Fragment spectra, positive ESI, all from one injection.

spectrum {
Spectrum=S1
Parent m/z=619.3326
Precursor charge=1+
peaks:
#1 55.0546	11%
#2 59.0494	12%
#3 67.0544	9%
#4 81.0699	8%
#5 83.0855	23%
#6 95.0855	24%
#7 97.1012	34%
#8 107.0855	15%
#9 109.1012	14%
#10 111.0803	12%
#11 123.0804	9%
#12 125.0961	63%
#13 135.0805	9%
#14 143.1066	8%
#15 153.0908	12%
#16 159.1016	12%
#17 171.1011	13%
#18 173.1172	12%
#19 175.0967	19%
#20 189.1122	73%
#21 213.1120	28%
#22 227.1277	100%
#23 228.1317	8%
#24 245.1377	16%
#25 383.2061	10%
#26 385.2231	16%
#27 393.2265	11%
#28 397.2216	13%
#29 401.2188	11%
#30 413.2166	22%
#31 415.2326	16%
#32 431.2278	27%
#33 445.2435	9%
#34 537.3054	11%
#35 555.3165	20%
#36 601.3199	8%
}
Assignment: Best ion formula, uncertain: C30H51O13+. It comes off at 323 s.
Peak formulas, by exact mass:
m/z 55.0546 C4H7+
m/z 59.0494 C3H7O+
m/z 67.0544 C5H7+
m/z 81.0699 C6H9+
m/z 83.0855 C6H11+
m/z 95.0855 C7H11+
m/z 97.1012 C7H13+
m/z 107.0855 C8H11+
m/z 109.1012 C8H13+
m/z 111.0803 C7H11O+
m/z 123.0804 C8H11O+
m/z 125.0961 C8H13O+
m/z 135.0805 C9H11O+
m/z 143.1066 C8H15O2+
m/z 153.0908 C9H13O2+
m/z 159.1016 C8H15O3+
m/z 171.1011 C9H15O3+
m/z 173.1172 C9H17O3+
m/z 175.0967 C8H15O4+
m/z 189.1122 C9H17O4+
m/z 213.1120 C11H17O4+
m/z 227.1277 C12H19O4+
m/z 245.1377 C12H21O5+
m/z 383.2061 C20H31O7+
m/z 385.2231 C20H33O7+
m/z 393.2265 C22H33O6+
m/z 397.2216 C21H33O7+
m/z 413.2166 C21H33O8+
m/z 415.2326 C21H35O8+
m/z 431.2278 C21H35O9+
m/z 445.2435 C22H37O9+
m/z 537.3054 C29H45O9+ (CH6O4 lost)
m/z 555.3165 C29H47O10+ (CH2O2 + H2O lost)
m/z 601.3199 C30H49O12+ (H2O lost)

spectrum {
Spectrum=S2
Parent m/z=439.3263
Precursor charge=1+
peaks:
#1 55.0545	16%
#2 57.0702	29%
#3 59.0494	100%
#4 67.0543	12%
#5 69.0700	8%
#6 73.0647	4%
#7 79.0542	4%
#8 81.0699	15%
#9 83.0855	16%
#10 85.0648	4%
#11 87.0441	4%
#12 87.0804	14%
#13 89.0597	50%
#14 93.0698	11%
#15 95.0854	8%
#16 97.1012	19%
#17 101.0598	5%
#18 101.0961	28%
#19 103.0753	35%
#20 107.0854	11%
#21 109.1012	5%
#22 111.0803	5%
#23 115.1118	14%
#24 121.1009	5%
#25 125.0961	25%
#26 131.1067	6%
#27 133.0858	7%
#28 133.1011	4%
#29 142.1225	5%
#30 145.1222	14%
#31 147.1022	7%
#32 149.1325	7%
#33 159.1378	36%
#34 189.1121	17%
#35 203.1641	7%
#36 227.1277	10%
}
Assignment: Composition C22H47O8+; not identified further. Another ion of the same compound would help confirm this. It comes off at 320 s.
Peak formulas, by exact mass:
m/z 55.0545 C4H7+
m/z 57.0702 C4H9+
m/z 59.0494 C3H7O+
m/z 67.0543 C5H7+
m/z 69.0700 C5H9+
m/z 79.0542 C6H7+
m/z 81.0699 C6H9+
m/z 83.0855 C6H11+
m/z 85.0648 C5H9O+
m/z 87.0441 C4H7O2+
m/z 87.0804 C5H11O+
m/z 89.0597 C4H9O2+
m/z 93.0698 C7H9+
m/z 95.0854 C7H11+
m/z 97.1012 C7H13+
m/z 101.0598 C5H9O2+
m/z 101.0961 C6H13O+
m/z 103.0753 C5H11O2+
m/z 107.0854 C8H11+
m/z 109.1012 C8H13+
m/z 111.0803 C7H11O+
m/z 115.1118 C7H15O+
m/z 121.1009 C9H13+
m/z 125.0961 C8H13O+
m/z 131.1067 C7H15O2+
m/z 133.0858 C6H13O3+
m/z 145.1222 C8H17O2+
m/z 147.1022 C7H15O3+
m/z 149.1325 C11H17+
m/z 159.1378 C9H19O2+
m/z 189.1121 C9H17O4+
m/z 203.1641 C11H23O3+
m/z 227.1277 C12H19O4+

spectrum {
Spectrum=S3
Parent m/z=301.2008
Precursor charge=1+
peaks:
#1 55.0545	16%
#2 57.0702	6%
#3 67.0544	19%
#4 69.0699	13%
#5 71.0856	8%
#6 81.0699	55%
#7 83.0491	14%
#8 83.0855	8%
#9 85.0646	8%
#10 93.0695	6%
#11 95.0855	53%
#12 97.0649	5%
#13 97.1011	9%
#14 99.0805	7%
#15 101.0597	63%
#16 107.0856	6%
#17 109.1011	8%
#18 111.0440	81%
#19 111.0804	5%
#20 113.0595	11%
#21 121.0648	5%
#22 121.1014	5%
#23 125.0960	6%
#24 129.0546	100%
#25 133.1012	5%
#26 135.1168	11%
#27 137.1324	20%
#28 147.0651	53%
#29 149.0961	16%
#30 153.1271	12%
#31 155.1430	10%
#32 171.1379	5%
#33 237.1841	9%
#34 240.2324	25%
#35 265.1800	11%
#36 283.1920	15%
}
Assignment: Composition C16H29O5+; not identified further. It comes off at 329 s.
Peak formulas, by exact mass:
m/z 55.0545 C4H7+
m/z 57.0702 C4H9+
m/z 67.0544 C5H7+
m/z 69.0699 C5H9+
m/z 71.0856 C5H11+
m/z 81.0699 C6H9+
m/z 83.0491 C5H7O+
m/z 83.0855 C6H11+
m/z 85.0646 C5H9O+
m/z 93.0695 C7H9+
m/z 95.0855 C7H11+
m/z 97.0649 C6H9O+
m/z 97.1011 C7H13+
m/z 99.0805 C6H11O+
m/z 101.0597 C5H9O2+
m/z 107.0856 C8H11+
m/z 109.1011 C8H13+
m/z 111.0440 C6H7O2+
m/z 111.0804 C7H11O+
m/z 113.0595 C6H9O2+
m/z 121.0648 C8H9O+
m/z 121.1014 C9H13+
m/z 125.0960 C8H13O+
m/z 129.0546 C6H9O3+
m/z 133.1012 C10H13+
m/z 135.1168 C10H15+
m/z 137.1324 C10H17+
m/z 147.0651 C6H11O4+
m/z 149.0961 C10H13O+
m/z 153.1271 C10H17O+
m/z 155.1430 C10H19O+
m/z 171.1379 C10H19O2+
m/z 237.1841 C15H25O2+ (CH2O2 + H2O lost)
m/z 265.1800 C16H25O3+ (2 H2O lost)

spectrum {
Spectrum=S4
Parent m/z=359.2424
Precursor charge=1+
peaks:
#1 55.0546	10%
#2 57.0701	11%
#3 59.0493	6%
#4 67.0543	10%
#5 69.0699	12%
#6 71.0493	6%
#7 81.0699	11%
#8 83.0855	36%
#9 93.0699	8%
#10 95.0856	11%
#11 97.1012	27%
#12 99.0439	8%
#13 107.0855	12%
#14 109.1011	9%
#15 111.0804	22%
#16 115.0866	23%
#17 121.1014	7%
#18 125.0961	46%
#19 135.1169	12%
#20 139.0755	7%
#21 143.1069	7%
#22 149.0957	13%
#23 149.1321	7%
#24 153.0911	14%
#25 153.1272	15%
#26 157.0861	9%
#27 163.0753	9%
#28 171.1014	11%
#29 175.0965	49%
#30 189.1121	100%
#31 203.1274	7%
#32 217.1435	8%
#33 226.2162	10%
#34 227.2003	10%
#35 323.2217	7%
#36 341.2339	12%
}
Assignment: Ion C19H35O6+, likely [M+H]+ of C19H34O6; structure open. It comes off at 351 s.
Peak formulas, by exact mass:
m/z 55.0546 C4H7+
m/z 57.0701 C4H9+
m/z 59.0493 C3H7O+
m/z 67.0543 C5H7+
m/z 69.0699 C5H9+
m/z 71.0493 C4H7O+
m/z 81.0699 C6H9+
m/z 83.0855 C6H11+
m/z 93.0699 C7H9+
m/z 95.0856 C7H11+
m/z 97.1012 C7H13+
m/z 99.0439 C5H7O2+
m/z 107.0855 C8H11+
m/z 109.1011 C8H13+
m/z 111.0804 C7H11O+
m/z 121.1014 C9H13+
m/z 125.0961 C8H13O+
m/z 135.1169 C10H15+
m/z 139.0755 C8H11O2+
m/z 143.1069 C8H15O2+
m/z 149.0957 C10H13O+
m/z 149.1321 C11H17+
m/z 153.0911 C9H13O2+
m/z 153.1272 C10H17O+
m/z 157.0861 C8H13O3+
m/z 163.0753 C10H11O2+
m/z 171.1014 C9H15O3+
m/z 175.0965 C8H15O4+
m/z 189.1121 C9H17O4+
m/z 203.1274 C10H19O4+
m/z 217.1435 C11H21O4+
m/z 227.2003 C14H27O2+
m/z 323.2217 C19H31O4+ (2 H2O lost)

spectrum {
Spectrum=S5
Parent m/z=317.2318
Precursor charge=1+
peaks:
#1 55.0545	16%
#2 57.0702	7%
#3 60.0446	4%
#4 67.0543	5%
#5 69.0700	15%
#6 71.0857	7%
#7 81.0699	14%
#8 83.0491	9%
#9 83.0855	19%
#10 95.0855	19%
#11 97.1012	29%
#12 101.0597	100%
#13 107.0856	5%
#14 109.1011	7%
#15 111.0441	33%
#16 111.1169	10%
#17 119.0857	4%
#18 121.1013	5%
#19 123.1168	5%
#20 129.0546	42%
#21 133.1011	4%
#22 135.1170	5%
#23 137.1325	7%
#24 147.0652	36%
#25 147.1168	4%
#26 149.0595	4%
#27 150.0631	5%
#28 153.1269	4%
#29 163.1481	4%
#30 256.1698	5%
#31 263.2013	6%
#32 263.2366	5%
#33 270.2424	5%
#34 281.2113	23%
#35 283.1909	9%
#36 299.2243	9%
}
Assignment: Ion C17H33O5+, likely [M+H]+ of C17H32O5; structure open. It comes off at 333 s.
Peak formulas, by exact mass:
m/z 55.0545 C4H7+
m/z 57.0702 C4H9+
m/z 67.0543 C5H7+
m/z 69.0700 C5H9+
m/z 71.0857 C5H11+
m/z 81.0699 C6H9+
m/z 83.0491 C5H7O+
m/z 83.0855 C6H11+
m/z 95.0855 C7H11+
m/z 97.1012 C7H13+
m/z 101.0597 C5H9O2+
m/z 107.0856 C8H11+
m/z 109.1011 C8H13+
m/z 111.0441 C6H7O2+
m/z 111.1169 C8H15+
m/z 119.0857 C9H11+
m/z 121.1013 C9H13+
m/z 123.1168 C9H15+
m/z 129.0546 C6H9O3+
m/z 133.1011 C10H13+
m/z 135.1170 C10H15+
m/z 137.1325 C10H17+
m/z 147.0652 C6H11O4+
m/z 149.0595 C9H9O2+
m/z 153.1269 C10H17O+
m/z 163.1481 C12H19+
m/z 263.2013 C17H27O2+ (3 H2O lost)
m/z 281.2113 C17H29O3+ (2 H2O lost)
m/z 283.1909 C16H27O4+ (CH6O lost)

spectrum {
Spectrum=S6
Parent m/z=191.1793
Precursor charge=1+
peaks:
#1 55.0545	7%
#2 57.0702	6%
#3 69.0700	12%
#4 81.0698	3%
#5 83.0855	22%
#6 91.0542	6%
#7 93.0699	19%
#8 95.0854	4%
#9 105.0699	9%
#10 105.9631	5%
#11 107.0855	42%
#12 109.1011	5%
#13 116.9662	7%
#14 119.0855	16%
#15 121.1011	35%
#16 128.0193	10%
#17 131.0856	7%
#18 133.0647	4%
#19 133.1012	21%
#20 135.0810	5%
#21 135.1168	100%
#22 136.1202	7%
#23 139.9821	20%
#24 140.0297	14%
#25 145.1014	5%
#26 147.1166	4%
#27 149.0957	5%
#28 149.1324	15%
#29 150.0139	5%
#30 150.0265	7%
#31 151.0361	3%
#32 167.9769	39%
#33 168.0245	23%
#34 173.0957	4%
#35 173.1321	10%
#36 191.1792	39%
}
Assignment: Composition C14H23+; not identified further. Possibly formed in the source. It comes off at 344 s.
Peak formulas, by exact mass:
m/z 55.0545 C4H7+
m/z 57.0702 C4H9+
m/z 69.0700 C5H9+
m/z 83.0855 C6H11+
m/z 91.0542 C7H7+
m/z 93.0699 C7H9+ (C7H14 lost)
m/z 95.0854 C7H11+ (C7H12 lost)
m/z 105.0699 C8H9+ (C6H14 lost)
m/z 107.0855 C8H11+ (C6H12 lost)
m/z 109.1011 C8H13+ (C6H10 lost)
m/z 119.0855 C9H11+ (C5H12 lost)
m/z 121.1011 C9H13+ (C5H10 lost)
m/z 133.1012 C10H13+ (C4H10 lost)
m/z 135.1168 C10H15+ (C4H8 lost)
m/z 149.1324 C11H17+ (C3H6 lost)
m/z 191.1792 C14H23+ (precursor)

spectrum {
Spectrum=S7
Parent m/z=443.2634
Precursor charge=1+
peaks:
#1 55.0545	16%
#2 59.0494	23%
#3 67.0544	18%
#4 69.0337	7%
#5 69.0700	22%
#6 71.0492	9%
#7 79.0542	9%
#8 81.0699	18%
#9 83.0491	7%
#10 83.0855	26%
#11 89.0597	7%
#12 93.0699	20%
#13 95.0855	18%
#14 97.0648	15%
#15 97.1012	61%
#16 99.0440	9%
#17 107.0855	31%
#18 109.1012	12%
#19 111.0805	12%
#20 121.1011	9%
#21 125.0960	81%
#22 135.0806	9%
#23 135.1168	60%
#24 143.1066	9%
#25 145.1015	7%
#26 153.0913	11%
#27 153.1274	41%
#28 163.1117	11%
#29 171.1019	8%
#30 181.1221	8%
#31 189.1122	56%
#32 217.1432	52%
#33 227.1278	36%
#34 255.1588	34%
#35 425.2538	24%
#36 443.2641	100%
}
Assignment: Composition C23H39O8+; not identified further. It comes off at 321 s.
Peak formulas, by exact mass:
m/z 55.0545 C4H7+
m/z 59.0494 C3H7O+
m/z 67.0544 C5H7+
m/z 69.0337 C4H5O+
m/z 69.0700 C5H9+
m/z 71.0492 C4H7O+
m/z 79.0542 C6H7+
m/z 81.0699 C6H9+
m/z 83.0491 C5H7O+
m/z 83.0855 C6H11+
m/z 89.0597 C4H9O2+
m/z 93.0699 C7H9+
m/z 95.0855 C7H11+
m/z 97.0648 C6H9O+
m/z 97.1012 C7H13+
m/z 99.0440 C5H7O2+
m/z 107.0855 C8H11+
m/z 109.1012 C8H13+
m/z 111.0805 C7H11O+
m/z 121.1011 C9H13+
m/z 125.0960 C8H13O+
m/z 135.0806 C9H11O+
m/z 135.1168 C10H15+
m/z 143.1066 C8H15O2+
m/z 145.1015 C11H13+
m/z 153.0913 C9H13O2+
m/z 153.1274 C10H17O+
m/z 163.1117 C11H15O+
m/z 171.1019 C9H15O3+
m/z 181.1221 C11H17O2+
m/z 189.1122 C9H17O4+
m/z 217.1432 C11H21O4+
m/z 227.1278 C12H19O4+
m/z 255.1588 C14H23O4+
m/z 425.2538 C23H37O7+ (H2O lost)
m/z 443.2641 C23H39O8+ (precursor)

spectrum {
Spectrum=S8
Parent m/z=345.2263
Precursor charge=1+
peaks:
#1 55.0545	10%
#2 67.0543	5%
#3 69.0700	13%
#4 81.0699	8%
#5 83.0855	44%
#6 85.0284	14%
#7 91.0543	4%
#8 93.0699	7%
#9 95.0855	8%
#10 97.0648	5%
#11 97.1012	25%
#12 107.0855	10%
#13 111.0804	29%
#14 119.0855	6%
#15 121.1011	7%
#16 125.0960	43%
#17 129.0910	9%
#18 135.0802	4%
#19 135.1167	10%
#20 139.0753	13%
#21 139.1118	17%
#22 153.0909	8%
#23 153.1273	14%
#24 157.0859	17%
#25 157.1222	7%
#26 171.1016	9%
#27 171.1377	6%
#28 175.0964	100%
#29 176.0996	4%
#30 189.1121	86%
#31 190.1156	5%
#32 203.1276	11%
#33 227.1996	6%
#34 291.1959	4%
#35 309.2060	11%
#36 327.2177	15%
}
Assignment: Ion C18H33O6+, likely [M+H]+ of C18H32O6; structure open. Class: Fatty Acyls. It comes off at 332 s.
Peak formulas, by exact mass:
m/z 55.0545 C4H7+
m/z 67.0543 C5H7+
m/z 69.0700 C5H9+
m/z 81.0699 C6H9+
m/z 83.0855 C6H11+
m/z 85.0284 C4H5O2+
m/z 91.0543 C7H7+
m/z 93.0699 C7H9+
m/z 95.0855 C7H11+
m/z 97.0648 C6H9O+
m/z 97.1012 C7H13+
m/z 107.0855 C8H11+
m/z 111.0804 C7H11O+
m/z 119.0855 C9H11+
m/z 121.1011 C9H13+
m/z 125.0960 C8H13O+
m/z 129.0910 C7H13O2+
m/z 135.0802 C9H11O+
m/z 135.1167 C10H15+
m/z 139.0753 C8H11O2+
m/z 139.1118 C9H15O+
m/z 153.0909 C9H13O2+
m/z 153.1273 C10H17O+
m/z 157.0859 C8H13O3+
m/z 157.1222 C9H17O2+
m/z 171.1016 C9H15O3+
m/z 171.1377 C10H19O2+
m/z 175.0964 C8H15O4+
m/z 189.1121 C9H17O4+
m/z 203.1276 C10H19O4+
m/z 227.1996 C14H27O2+
m/z 291.1959 C18H27O3+ (3 H2O lost)
m/z 309.2060 C18H29O4+ (2 H2O lost)

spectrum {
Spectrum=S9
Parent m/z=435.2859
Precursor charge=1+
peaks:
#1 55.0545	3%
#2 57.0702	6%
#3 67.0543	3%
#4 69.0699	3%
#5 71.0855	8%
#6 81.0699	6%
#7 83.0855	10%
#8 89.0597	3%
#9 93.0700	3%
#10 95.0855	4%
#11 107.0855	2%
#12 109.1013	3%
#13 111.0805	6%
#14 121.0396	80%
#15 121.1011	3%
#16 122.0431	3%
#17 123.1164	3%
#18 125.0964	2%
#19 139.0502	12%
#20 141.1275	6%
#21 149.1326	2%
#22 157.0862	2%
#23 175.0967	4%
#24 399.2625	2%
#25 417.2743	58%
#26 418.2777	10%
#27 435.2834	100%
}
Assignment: Level 4: C24H39N2O5+. It comes off at 348 s.
Peak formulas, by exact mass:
m/z 57.0702 C4H9+
m/z 71.0855 C5H11+
m/z 81.0699 C6H9+
m/z 83.0855 C6H11+
m/z 95.0855 C7H11+
m/z 111.0805 C7H11O+
m/z 121.0396 C6H5N2O+
m/z 139.0502 C6H7N2O2+
m/z 141.1275 C9H17O+
m/z 175.0967 C8H15O4+
m/z 417.2743 C24H37N2O4+ (H2O lost)
m/z 435.2834 C24H39N2O5+ (precursor)

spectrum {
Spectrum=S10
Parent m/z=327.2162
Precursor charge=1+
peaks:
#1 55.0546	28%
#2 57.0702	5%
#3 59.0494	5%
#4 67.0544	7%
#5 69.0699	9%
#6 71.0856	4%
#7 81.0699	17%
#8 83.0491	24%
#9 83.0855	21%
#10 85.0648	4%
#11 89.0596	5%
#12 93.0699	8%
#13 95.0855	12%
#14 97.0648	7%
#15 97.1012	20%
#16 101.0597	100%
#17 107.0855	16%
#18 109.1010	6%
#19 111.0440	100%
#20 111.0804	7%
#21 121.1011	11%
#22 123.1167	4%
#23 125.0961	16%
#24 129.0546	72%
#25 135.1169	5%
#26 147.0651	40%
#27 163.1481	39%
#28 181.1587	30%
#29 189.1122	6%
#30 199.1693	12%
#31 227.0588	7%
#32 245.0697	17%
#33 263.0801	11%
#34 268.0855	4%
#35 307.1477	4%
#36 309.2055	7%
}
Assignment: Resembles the [M+H-H2O]+ spectrum of 3-hydroxylauroyl glutamic acid (CCCCCCCCCC(O)CC(=O)NC(CCC(=O)O)C(=O)O, m/z 328.2118); the precursor differs by +CH -N. Ion formula C18H31O5+. The formula is firmer than the structure. It comes off at 340 s.
Peak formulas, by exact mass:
m/z 55.0546 C4H7+
m/z 57.0702 C4H9+
m/z 59.0494 C3H7O+
m/z 67.0544 C5H7+
m/z 69.0699 C5H9+
m/z 71.0856 C5H11+
m/z 81.0699 C6H9+
m/z 83.0491 C5H7O+
m/z 83.0855 C6H11+
m/z 85.0648 C5H9O+
m/z 93.0699 C7H9+
m/z 95.0855 C7H11+
m/z 97.0648 C6H9O+
m/z 97.1012 C7H13+
m/z 101.0597 C5H9O2+
m/z 107.0855 C8H11+
m/z 109.1010 C8H13+
m/z 111.0804 C7H11O+
m/z 121.1011 C9H13+
m/z 123.1167 C9H15+
m/z 129.0546 C6H9O3+
m/z 135.1169 C10H15+
m/z 147.0651 C6H11O4+
m/z 163.1481 C12H19+
m/z 181.1587 C12H21O+
m/z 309.2055 C18H29O4+ (H2O lost)

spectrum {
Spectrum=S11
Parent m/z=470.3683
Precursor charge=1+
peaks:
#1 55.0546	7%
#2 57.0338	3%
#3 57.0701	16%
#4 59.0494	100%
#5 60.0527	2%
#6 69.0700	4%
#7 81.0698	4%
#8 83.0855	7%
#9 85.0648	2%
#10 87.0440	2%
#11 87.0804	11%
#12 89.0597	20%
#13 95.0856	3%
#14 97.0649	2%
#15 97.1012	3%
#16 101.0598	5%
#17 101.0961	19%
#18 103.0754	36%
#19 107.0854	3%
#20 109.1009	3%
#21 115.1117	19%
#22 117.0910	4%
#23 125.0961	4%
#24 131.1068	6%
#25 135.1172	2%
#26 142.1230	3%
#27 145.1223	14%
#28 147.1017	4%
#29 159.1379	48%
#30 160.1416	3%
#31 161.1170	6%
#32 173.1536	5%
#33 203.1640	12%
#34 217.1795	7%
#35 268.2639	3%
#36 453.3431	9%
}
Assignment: Ion C23H52NO8+, likely [M+NH4]+ of C23H48O8; structure open. Class: Organooxygen compounds. It comes off at 342 s.
Peak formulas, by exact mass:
m/z 55.0546 C4H7+
m/z 57.0701 C4H9+
m/z 59.0494 C3H7O+
m/z 69.0700 C5H9+
m/z 83.0855 C6H11+
m/z 87.0804 C5H11O+
m/z 89.0597 C4H9O2+
m/z 101.0598 C5H9O2+
m/z 101.0961 C6H13O+
m/z 103.0754 C5H11O2+
m/z 115.1117 C7H15O+
m/z 117.0910 C6H13O2+
m/z 125.0961 C8H13O+
m/z 131.1068 C7H15O2+
m/z 145.1223 C8H17O2+
m/z 147.1017 C7H15O3+
m/z 159.1379 C9H19O2+
m/z 161.1170 C8H17O3+
m/z 173.1536 C10H21O2+
m/z 203.1640 C11H23O3+
m/z 217.1795 C12H25O3+
m/z 453.3431 C23H49O8+ (NH3 lost)
Chance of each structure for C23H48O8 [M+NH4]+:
CCCCOCCCOCCOCCOCCOCCOCCOCCOCCCC (in silico), p=8%
CCCCCOCCOCCOCCOCCOCCOCCOCCOCCCC, p=4%
none of these, p=88%

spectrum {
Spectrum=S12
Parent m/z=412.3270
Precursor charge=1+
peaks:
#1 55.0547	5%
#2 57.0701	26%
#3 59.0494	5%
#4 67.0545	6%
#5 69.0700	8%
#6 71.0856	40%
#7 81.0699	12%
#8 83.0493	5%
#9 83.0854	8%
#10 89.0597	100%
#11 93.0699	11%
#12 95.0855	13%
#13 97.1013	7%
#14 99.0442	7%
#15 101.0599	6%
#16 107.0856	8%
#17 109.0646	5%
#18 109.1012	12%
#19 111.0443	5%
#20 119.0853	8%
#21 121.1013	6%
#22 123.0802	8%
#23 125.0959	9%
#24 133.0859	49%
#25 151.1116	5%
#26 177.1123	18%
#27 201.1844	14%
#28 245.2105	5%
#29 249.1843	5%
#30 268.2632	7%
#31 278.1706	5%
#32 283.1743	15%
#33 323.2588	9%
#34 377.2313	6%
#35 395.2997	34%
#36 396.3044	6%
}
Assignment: Ion C20H46NO7+, likely [M+NH4]+ of C20H42O7; structure open. Class: Organooxygen compounds. It comes off at 344 s.
Peak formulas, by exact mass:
m/z 55.0547 C4H7+
m/z 57.0701 C4H9+
m/z 59.0494 C3H7O+
m/z 67.0545 C5H7+
m/z 69.0700 C5H9+
m/z 71.0856 C5H11+
m/z 81.0699 C6H9+
m/z 83.0493 C5H7O+
m/z 83.0854 C6H11+
m/z 89.0597 C4H9O2+
m/z 93.0699 C7H9+
m/z 95.0855 C7H11+
m/z 97.1013 C7H13+
m/z 99.0442 C5H7O2+
m/z 101.0599 C5H9O2+
m/z 107.0856 C8H11+
m/z 109.0646 C7H9O+
m/z 109.1012 C8H13+
m/z 111.0443 C6H7O2+
m/z 119.0853 C9H11+
m/z 121.1013 C9H13+
m/z 123.0802 C8H11O+
m/z 125.0959 C8H13O+
m/z 133.0859 C6H13O3+
m/z 151.1116 C10H15O+
m/z 177.1123 C8H17O4+
m/z 201.1844 C12H25O2+
m/z 268.2632 C17H34NO+
m/z 283.1743 C12H27O7+
m/z 323.2588 C20H35O3+ (H11NO4 lost)
m/z 395.2997 C20H43O7+ (NH3 lost)
Chance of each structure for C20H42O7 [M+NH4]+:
CCCCCCCCOCCOCCOCCOCCOCCOCCO, p=38%
none of these, p=62%

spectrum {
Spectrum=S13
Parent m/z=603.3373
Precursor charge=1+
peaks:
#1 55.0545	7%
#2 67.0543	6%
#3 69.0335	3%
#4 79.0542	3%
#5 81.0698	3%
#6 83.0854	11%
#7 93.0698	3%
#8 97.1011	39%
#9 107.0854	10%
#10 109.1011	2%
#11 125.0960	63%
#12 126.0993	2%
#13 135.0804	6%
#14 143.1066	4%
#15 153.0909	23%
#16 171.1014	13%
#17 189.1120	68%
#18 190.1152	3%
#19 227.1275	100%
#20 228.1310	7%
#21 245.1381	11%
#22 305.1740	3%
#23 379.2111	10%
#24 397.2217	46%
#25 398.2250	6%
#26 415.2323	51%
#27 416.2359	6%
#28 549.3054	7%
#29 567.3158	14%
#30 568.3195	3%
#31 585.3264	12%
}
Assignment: Composition C30H51O12+; not identified further. It comes off at 346 s.
Peak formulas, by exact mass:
m/z 55.0545 C4H7+
m/z 67.0543 C5H7+
m/z 83.0854 C6H11+
m/z 97.1011 C7H13+
m/z 107.0854 C8H11+
m/z 125.0960 C8H13O+
m/z 135.0804 C9H11O+
m/z 143.1066 C8H15O2+
m/z 153.0909 C9H13O2+
m/z 171.1014 C9H15O3+
m/z 189.1120 C9H17O4+
m/z 227.1275 C12H19O4+
m/z 245.1381 C12H21O5+
m/z 379.2111 C21H31O6+
m/z 397.2217 C21H33O7+
m/z 415.2323 C21H35O8+
m/z 549.3054 C30H45O9+ (3 H2O lost)
m/z 567.3158 C30H47O10+ (2 H2O lost)
m/z 585.3264 C30H49O11+ (H2O lost)

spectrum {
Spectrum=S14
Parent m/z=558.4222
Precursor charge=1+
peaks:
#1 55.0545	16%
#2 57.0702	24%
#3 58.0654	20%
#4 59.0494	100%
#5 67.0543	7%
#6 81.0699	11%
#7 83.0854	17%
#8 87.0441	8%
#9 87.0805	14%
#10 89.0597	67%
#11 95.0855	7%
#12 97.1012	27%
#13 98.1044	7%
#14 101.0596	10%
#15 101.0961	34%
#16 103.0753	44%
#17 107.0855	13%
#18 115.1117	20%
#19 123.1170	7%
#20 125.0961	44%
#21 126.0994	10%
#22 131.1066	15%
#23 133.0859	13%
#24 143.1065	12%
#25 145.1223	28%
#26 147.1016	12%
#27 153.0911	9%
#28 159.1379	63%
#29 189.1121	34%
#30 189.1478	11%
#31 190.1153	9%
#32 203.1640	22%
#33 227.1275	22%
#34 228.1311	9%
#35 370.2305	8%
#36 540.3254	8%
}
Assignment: Ion C27H60NO10+, likely [M+NH4]+ of C27H56O10; structure open. Class: Organooxygen compounds. It comes off at 339 s.
Peak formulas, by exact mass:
m/z 55.0545 C4H7+
m/z 57.0702 C4H9+
m/z 59.0494 C3H7O+
m/z 67.0543 C5H7+
m/z 81.0699 C6H9+
m/z 83.0854 C6H11+
m/z 87.0441 C4H7O2+
m/z 87.0805 C5H11O+
m/z 89.0597 C4H9O2+
m/z 95.0855 C7H11+
m/z 97.1012 C7H13+
m/z 101.0596 C5H9O2+
m/z 101.0961 C6H13O+
m/z 103.0753 C5H11O2+
m/z 107.0855 C8H11+
m/z 115.1117 C7H15O+
m/z 123.1170 C9H15+
m/z 125.0961 C8H13O+
m/z 131.1066 C7H15O2+
m/z 133.0859 C6H13O3+
m/z 143.1065 C8H15O2+
m/z 145.1223 C8H17O2+
m/z 147.1016 C7H15O3+
m/z 153.0911 C9H13O2+
m/z 159.1379 C9H19O2+
m/z 189.1121 C9H17O4+
m/z 189.1478 C10H21O3+
m/z 203.1640 C11H23O3+
m/z 227.1275 C12H19O4+

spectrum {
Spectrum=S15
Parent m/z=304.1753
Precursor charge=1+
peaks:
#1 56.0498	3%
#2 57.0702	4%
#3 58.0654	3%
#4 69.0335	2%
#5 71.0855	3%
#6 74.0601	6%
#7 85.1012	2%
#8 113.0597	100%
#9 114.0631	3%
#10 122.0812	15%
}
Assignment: Composition C14H26NO6+; not identified further. It comes off at 328 s.
Peak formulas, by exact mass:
m/z 113.0597 C6H9O2+

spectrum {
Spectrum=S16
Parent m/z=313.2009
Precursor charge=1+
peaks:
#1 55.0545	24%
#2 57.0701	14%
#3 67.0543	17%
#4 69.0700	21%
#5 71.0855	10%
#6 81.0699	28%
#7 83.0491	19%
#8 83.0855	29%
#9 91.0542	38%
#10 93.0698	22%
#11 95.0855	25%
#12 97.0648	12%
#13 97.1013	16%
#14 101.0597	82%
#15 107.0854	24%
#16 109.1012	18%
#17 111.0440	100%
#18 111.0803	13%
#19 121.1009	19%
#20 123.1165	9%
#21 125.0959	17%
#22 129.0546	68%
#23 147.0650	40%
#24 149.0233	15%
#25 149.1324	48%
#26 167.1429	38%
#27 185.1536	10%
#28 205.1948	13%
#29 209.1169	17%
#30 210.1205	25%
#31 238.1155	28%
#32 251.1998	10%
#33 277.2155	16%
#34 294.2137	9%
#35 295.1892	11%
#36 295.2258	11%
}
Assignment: Composition C17H29O5+; not identified further. It comes off at 324 s.
Peak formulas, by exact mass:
m/z 55.0545 C4H7+
m/z 57.0701 C4H9+
m/z 67.0543 C5H7+
m/z 69.0700 C5H9+
m/z 71.0855 C5H11+
m/z 81.0699 C6H9+
m/z 83.0491 C5H7O+
m/z 83.0855 C6H11+
m/z 91.0542 C7H7+
m/z 93.0698 C7H9+
m/z 95.0855 C7H11+
m/z 97.0648 C6H9O+
m/z 97.1013 C7H13+
m/z 101.0597 C5H9O2+
m/z 107.0854 C8H11+
m/z 109.1012 C8H13+
m/z 111.0440 C6H7O2+
m/z 111.0803 C7H11O+
m/z 121.1009 C9H13+
m/z 123.1165 C9H15+
m/z 125.0959 C8H13O+
m/z 129.0546 C6H9O3+
m/z 147.0650 C6H11O4+
m/z 149.0233 C8H5O3+
m/z 149.1324 C11H17+
m/z 167.1429 C11H19O+
m/z 185.1536 C11H21O2+
m/z 205.1948 C15H25+
m/z 209.1169 C12H17O3+
m/z 251.1998 C16H27O2+ (CH2O3 lost)

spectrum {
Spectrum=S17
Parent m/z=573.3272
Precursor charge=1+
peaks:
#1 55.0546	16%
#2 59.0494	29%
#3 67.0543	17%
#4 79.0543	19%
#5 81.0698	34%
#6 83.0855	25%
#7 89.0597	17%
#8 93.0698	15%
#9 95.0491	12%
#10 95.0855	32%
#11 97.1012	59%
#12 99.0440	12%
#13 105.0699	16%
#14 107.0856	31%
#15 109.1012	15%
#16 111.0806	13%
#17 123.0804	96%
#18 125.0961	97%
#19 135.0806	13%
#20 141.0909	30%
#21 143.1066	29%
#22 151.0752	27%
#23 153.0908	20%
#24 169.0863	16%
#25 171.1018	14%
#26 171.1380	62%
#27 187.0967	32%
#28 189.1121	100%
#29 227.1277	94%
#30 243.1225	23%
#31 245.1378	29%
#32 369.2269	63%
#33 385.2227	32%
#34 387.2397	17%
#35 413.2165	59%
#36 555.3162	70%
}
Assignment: Best ion formula, uncertain: C29H49O11+. Another ion of the same compound would help confirm this. It comes off at 333 s.
Peak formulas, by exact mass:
m/z 55.0546 C4H7+
m/z 59.0494 C3H7O+
m/z 67.0543 C5H7+
m/z 79.0543 C6H7+
m/z 81.0698 C6H9+
m/z 83.0855 C6H11+
m/z 89.0597 C4H9O2+
m/z 93.0698 C7H9+
m/z 95.0491 C6H7O+
m/z 95.0855 C7H11+
m/z 97.1012 C7H13+
m/z 99.0440 C5H7O2+
m/z 105.0699 C8H9+
m/z 107.0856 C8H11+
m/z 109.1012 C8H13+
m/z 111.0806 C7H11O+
m/z 123.0804 C8H11O+
m/z 125.0961 C8H13O+
m/z 135.0806 C9H11O+
m/z 141.0909 C8H13O2+
m/z 143.1066 C8H15O2+
m/z 151.0752 C9H11O2+
m/z 153.0908 C9H13O2+
m/z 169.0863 C9H13O3+
m/z 171.1018 C9H15O3+
m/z 171.1380 C10H19O2+
m/z 187.0967 C9H15O4+
m/z 189.1121 C9H17O4+
m/z 227.1277 C12H19O4+
m/z 243.1225 C12H19O5+
m/z 245.1378 C12H21O5+
m/z 369.2269 C20H33O6+
m/z 385.2227 C20H33O7+
m/z 413.2165 C21H33O8+
m/z 555.3162 C29H47O10+ (H2O lost)

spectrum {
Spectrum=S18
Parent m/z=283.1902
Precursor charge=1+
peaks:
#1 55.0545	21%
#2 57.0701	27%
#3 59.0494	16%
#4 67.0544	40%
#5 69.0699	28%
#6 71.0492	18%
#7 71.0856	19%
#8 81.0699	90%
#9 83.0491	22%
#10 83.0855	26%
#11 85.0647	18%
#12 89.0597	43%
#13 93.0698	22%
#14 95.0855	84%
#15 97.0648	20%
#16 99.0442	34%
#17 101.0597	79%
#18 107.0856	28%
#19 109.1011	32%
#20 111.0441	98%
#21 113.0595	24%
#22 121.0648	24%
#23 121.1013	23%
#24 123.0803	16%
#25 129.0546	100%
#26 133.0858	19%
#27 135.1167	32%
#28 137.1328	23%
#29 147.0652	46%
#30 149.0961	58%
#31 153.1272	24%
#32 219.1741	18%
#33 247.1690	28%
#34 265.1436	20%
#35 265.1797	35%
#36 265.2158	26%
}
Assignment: Composition C16H27O4+; not identified further. It comes off at 330 s.
Peak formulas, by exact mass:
m/z 55.0545 C4H7+
m/z 57.0701 C4H9+
m/z 59.0494 C3H7O+
m/z 67.0544 C5H7+
m/z 69.0699 C5H9+
m/z 71.0492 C4H7O+
m/z 71.0856 C5H11+
m/z 81.0699 C6H9+
m/z 83.0491 C5H7O+
m/z 83.0855 C6H11+
m/z 85.0647 C5H9O+
m/z 93.0698 C7H9+
m/z 95.0855 C7H11+
m/z 97.0648 C6H9O+
m/z 99.0442 C5H7O2+
m/z 101.0597 C5H9O2+
m/z 107.0856 C8H11+
m/z 109.1011 C8H13+
m/z 111.0441 C6H7O2+
m/z 113.0595 C6H9O2+
m/z 121.0648 C8H9O+
m/z 121.1013 C9H13+
m/z 123.0803 C8H11O+
m/z 129.0546 C6H9O3+
m/z 135.1167 C10H15+
m/z 137.1328 C10H17+
m/z 147.0652 C6H11O4+
m/z 149.0961 C10H13O+
m/z 153.1272 C10H17O+
m/z 219.1741 C15H23O+ (CH2O2 + H2O lost)
m/z 247.1690 C16H23O2+ (2 H2O lost)
m/z 265.1797 C16H25O3+ (H2O lost)

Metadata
Source given for the study: built environment
Instrument: Q Exactive
Study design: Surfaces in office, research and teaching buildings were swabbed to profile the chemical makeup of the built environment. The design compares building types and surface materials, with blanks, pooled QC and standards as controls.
Run details: setting: office building; extract: 50% ethanol; method: C18 positive ESI Q Exactive Plus; material: cloth surface swab; surface location: couch_Rarmrest
Dataset: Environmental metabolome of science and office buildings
